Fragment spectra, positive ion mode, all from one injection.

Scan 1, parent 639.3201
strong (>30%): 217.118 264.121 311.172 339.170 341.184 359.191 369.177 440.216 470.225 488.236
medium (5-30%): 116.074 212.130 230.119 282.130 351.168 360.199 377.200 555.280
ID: Main product ions: 339.170 C20H23N2O3+, 217.118 C9H17N2O4+, 212.130 C11H18NO3+. Ion C30H47N4O11+, likely [M+H]+ of C30H46N4O11; structure open. Estimated probability 0.91. Observed at 200 s.
Structure candidates for C30H46N4O11 [M+H]+, most likely first: CC(C)CC(NC(=O)C(Cc1ccccc1)NCC(=O)C(O)C(O)C(O)CO)C(=O)NC(C(=O)N1CCCC1C(=O)O)C(C)O (in silico), p=0.15 | none of these, p=0.85

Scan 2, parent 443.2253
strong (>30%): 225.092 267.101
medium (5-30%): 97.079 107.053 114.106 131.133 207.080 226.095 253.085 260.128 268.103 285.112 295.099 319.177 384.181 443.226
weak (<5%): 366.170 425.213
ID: Fragment formulas: 384.181 C22H26NO5+, 285.112 C17H17O4+, 225.092 C15H13O2+. Ion C23H31N4O5+, likely [M+H]+ of C23H30N4O5; structure open. Estimated probability 0.90. Observed at 226 s.

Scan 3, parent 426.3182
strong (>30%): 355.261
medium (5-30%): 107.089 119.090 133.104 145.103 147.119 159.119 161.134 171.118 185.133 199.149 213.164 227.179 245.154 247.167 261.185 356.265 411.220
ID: Fragment formulas: 355.261 C24H35O2+, 213.164 C16H21+. Level 2: cholic acid | C24H40O5 | [M+NH4]+ | CC(CCC(=O)O)C1CCC2C3C(O)CC4CC(O)CCC4(C)C3CC(O)C12C. Observed at 322 s.

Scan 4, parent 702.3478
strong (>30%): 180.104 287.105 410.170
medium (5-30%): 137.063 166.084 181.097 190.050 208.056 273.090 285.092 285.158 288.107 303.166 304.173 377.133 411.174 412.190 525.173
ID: Assigned ions: 285.158 C15H20F3N2+, 181.097 C9H13N2O2+, 180.104 C7H15FNO3+, 166.084 C7H11F3N+. C41H47F3N3O4+ fits the precursor and fragments; [M+H]+ of C41H46F3N3O4. Structure not assigned. Observed at 286 s.

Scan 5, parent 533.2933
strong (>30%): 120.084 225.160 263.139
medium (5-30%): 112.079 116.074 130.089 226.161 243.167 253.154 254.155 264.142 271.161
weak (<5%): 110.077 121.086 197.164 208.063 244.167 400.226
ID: Fragments: 263.139 C14H19N2O3+, 225.160 C12H21N2O2+. Ion C27H41N4O7+, likely [M+H]+ of C27H40N4O7; structure open. Estimated probability 0.92. Observed at 218 s.

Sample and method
Source: Mus musculus
MS platform: maXis 4G
Study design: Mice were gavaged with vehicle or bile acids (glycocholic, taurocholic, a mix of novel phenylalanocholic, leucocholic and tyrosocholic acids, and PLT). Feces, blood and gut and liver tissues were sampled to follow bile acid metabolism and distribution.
Preparation in this study: Samples extracted with methanol-water (7:3) with sulfadimethoxine internal standard; reverse phase C18 LC-MS on a maXis qTOF, positive electrospray.
Treatment: phenylalanocholic, leucocholic and tyrosocholic acid gavage
Material: feces
Extract: methanol-water (7:3)
Time: time point 1
Study: Bile acids gavage experiment
